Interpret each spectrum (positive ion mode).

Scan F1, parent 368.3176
368.3169 | 100 = precursor,
86.0605 | 75 = C4H8NO+,
104.0725 | 31 = C4H10NO2+,
87.0445 | 10 = C4H7O2+,
87.0652 | 10,
184.0730 | 6,
109.1021 | 6 = C8H13+,
235.0863 | 4,
321.1161 | 4,
169.9849 | 4,
274.0893 | 4,
186.0831 | 4,
191.1843 | 4,
267.2606 | 4
Annotation: Ion C22H42NO3+, likely [M+H]+ of C22H41NO3; structure open. Retention time: 6.1 min.

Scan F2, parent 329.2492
329.2487 | 100 = precursor,
311.2375 | 13 = C22H31O+,
121.1023 | 9 = C9H13+,
135.1154 | 7,
129.0681 | 7,
163.1484 | 7 = C12H19+,
245.1576 | 6 = C16H21O2+,
107.0866 | 5 = C8H11+,
133.1058 | 5,
131.0859 | 5 = C10H11+,
201.1639 | 5 = C15H21+,
215.1882 | 5,
147.1176 | 5 = C11H15+,
119.0855 | 4 = C9H11+
Annotation: The ion is C22H33O2+. Retention time: 6.5 min.

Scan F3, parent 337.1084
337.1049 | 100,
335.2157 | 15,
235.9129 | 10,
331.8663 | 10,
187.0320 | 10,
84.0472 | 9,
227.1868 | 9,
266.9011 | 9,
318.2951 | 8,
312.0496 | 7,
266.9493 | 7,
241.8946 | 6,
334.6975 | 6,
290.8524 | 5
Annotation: Not annotated. Retention time: 7.2 min.

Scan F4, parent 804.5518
804.5516 | 100 = precursor,
184.0753 | 40,
621.4849 | 30,
745.4789 | 23 = C41H71NaO8P+,
146.9835 | 17,
622.4891 | 11,
746.4824 | 8,
599.5067 | 7,
86.0974 | 5 = C5H12N+,
747.4852 | 3,
623.4796 | 2,
489.2391 | 2 = C25H39NaO6P+,
125.0002 | 2,
313.2735 | 2 = C19H37O3+
Annotation: The ion is C44H80NNaO8P+. Retention time: 7.3 min.

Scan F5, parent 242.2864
242.2850 | 100 = precursor,
85.1008 | 26 = C6H13+,
201.1830 | 8,
233.9043 | 7,
189.1348 | 5,
111.1205 | 5
Annotation: The ion is C16H36N+. Retention time: 8.6 min.

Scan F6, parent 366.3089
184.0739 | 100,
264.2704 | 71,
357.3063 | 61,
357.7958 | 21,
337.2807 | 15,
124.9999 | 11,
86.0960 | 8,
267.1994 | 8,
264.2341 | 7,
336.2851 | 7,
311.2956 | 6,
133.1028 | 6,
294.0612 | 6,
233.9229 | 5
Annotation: Unknown. Retention time: 8.9 min.

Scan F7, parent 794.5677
184.0753 | 100,
790.6250 | 26,
605.5508 | 19,
606.5541 | 17,
185.0796 | 16,
653.5499 | 15,
791.6179 | 10,
651.5438 | 7,
186.0743 | 7,
791.5709 | 7,
654.5549 | 6,
794.5779 | 6 = precursor,
792.5759 | 5,
125.0016 | 5 = C2H6O4P+
Annotation: The ion is C45H81NO8P+. Likely class: Glycerophospholipids. Retention time: 9.8 min.

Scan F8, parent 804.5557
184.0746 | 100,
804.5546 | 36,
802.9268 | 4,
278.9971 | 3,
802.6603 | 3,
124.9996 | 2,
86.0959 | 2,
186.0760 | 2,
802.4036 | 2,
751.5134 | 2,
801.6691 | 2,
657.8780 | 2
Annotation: PC 38:7, C46H78NO8P, [M+H]+; phosphatidylcholine by its class-specific fragments. Retention time: 10.3 min.

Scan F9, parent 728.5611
184.0752 | 100,
728.5616 | 61 = precursor,
339.2918 | 47 = C21H39O3+,
390.2794 | 21,
587.5432 | 14 = C39H71O3+,
725.5559 | 13,
588.5490 | 10 = C35H75NO3P+,
462.2996 | 8 = C23H45NO6P+,
340.2954 | 8,
262.2550 | 8 = C18H32N+,
726.5528 | 6,
708.5869 | 5,
292.2988 | 5 = C20H38N+,
185.0761 | 5
Annotation: The ion is C41H79NO7P+. Likely class: Glycerophospholipids. Retention time: 10.6 min.

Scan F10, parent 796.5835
655.5658 | 100 = C43H75O4+,
796.5868 | 51 = precursor,
656.5701 | 37,
651.5270 | 31,
184.0738 | 30 = C5H15NO4P+,
657.5739 | 14,
793.5110 | 12,
792.5463 | 12,
652.5328 | 11,
793.5574 | 11,
358.3145 | 11 = C24H40NO+,
650.5278 | 10 = C39H73NO4P+,
653.5458 | 9,
310.3165 | 5
Annotation: The ion is C45H83NO8P+. Retention time: 10.9 min.

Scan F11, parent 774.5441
385.2747 | 100,
774.5436 | 75 = precursor,
390.2784 | 31,
386.2791 | 26,
633.5232 | 18,
292.3034 | 9 = C20H38N+,
634.5264 | 9,
184.0763 | 7,
391.2778 | 6,
508.2845 | 6 = C27H43NO6P+,
81.0709 | 6 = C6H9+,
305.2842 | 5 = C21H37O+,
354.2808 | 5,
95.0866 | 5 = C7H11+
Annotation: The ion is C45H77NO7P+. Likely class: Glycerophospholipids. Retention time: 11.3 min.

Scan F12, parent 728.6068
184.0753 | 100,
264.2707 | 30 = C18H34N+,
710.5941 | 13 = C42H80NO7+,
265.2751 | 9,
711.6005 | 7,
548.5392 | 6 = C36H70NO2+,
282.2805 | 5 = C18H36NO+,
125.0011 | 4,
252.2716 | 3,
549.5474 | 3,
566.5558 | 3,
530.5333 | 3,
567.5582 | 3,
185.0788 | 2
Annotation: Level 3: HexCer 18:1;O2/18:0 | C42H81NO8 | [M+H]+. Double-bond positions are not determined. Retention time: 11.6 min.

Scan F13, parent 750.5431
750.5477 | 100 = precursor,
361.2761 | 59 = C23H37O3+,
609.5242 | 38,
390.2797 | 33,
362.2776 | 16,
610.5356 | 15 = C37H73NO3P+,
747.5031 | 14,
484.2858 | 13 = C25H43NO6P+,
748.5214 | 9,
146.9832 | 6 = C4H4O4P+,
292.3051 | 6,
95.0860 | 6 = C7H11+,
133.1040 | 6,
305.2893 | 5
Annotation: The ion is C43H77NO7P+. Retention time: 11.9 min.

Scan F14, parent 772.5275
772.5272 | 100 = precursor,
184.0746 | 61,
729.4839 | 37 = C41H71NaO7P+,
146.9842 | 27,
760.5949 | 26,
756.5460 | 26,
757.5567 | 22,
631.5023 | 21,
577.5112 | 16,
770.6682 | 14,
730.4958 | 13,
723.4871 | 13,
761.5978 | 12,
195.0034 | 12 = C3H9NaO6P+
Annotation: The ion is C43H76NNaO7P+. Likely class: Glycerophospholipids. Another ion of the same compound would help confirm this. Retention time: 11.9 min.

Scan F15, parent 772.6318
264.2713 | 100 = C18H34N+,
754.6221 | 47 = C44H84NO8+,
592.5694 | 29 = C38H74NO3+,
574.5573 | 27 = C38H72NO2+,
755.6263 | 27,
252.2701 | 20 = C17H34N+,
265.2752 | 16,
593.5740 | 12,
282.2818 | 9 = C18H36NO+,
575.5570 | 7 = C42H71+,
562.5564 | 6 = C37H72NO2+,
576.5729 | 5 = C38H74NO2+,
756.6321 | 5,
283.2881 | 3
Annotation: Ion C44H86NO9+, likely [M+H]+ of C44H85NO9; structure open. Retention time: 12.2 min.

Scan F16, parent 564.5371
262.2557 | 100 = C18H32N+,
546.5267 | 52 = C36H68NO2+,
263.2581 | 19,
280.2650 | 17 = C18H34NO+,
547.5302 | 16,
250.2557 | 9 = C17H32N+,
528.5129 | 6 = C36H66NO+,
561.3184 | 4,
281.2701 | 3,
548.5345 | 3
Annotation: Ion C36H70NO3+, likely [M+H]+ of C36H69NO3; structure open. Retention time: 12.2 min.

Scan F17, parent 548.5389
264.2709 | 100 = C18H34N+,
548.5386 | 41 = precursor,
265.2742 | 23,
252.2688 | 11 = C17H34N+,
282.2774 | 8 = C18H36NO+,
530.5279 | 5 = C36H68NO+,
253.2715 | 4,
211.2098 | 3,
198.2244 | 3,
266.2664 | 2,
267.2819 | 2,
115.9644 | 2,
254.9704 | 2,
545.3891 | 2
Annotation: The ion is C36H70NO2+. Likely class: Sphingolipids. Retention time: 13.1 min.

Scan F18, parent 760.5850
184.0755 | 100,
760.5860 | 46 = precursor,
185.0766 | 7,
756.9984 | 5,
757.5635 | 5,
125.0019 | 4 = C2H6O4P+,
146.9828 | 3,
756.4993 | 2,
101.0708 | 2
Annotation: Ion C42H83NO8P+, likely [M+H]+ of C42H82NO8P; structure open. Likely class: Glycerophospholipids. Retention time: 13.6 min.

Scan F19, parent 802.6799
184.0750 | 100 = C12H10NO+,
640.6249 | 75 = C40H82NO4+,
622.6146 | 62 = C40H80NO3+,
641.6274 | 30,
623.6122 | 29 = C44H79O+,
284.2977 | 19 = C18H38NO+,
802.6804 | 13 = precursor,
266.2887 | 10 = C18H36N+,
185.0766 | 8,
604.6041 | 6 = C40H78NO2+,
254.2810 | 5,
642.6341 | 5,
744.1587 | 4,
624.6158 | 4
Annotation: C46H92NO9+ fits the precursor and fragments; [M+H]+ of C46H91NO9. Structure not assigned. Retention time: 13.8 min.

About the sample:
Organism: Mus musculus
MS platform: maXis
Run details: treatment: poly I:C, Streptococcus; material: brain
Data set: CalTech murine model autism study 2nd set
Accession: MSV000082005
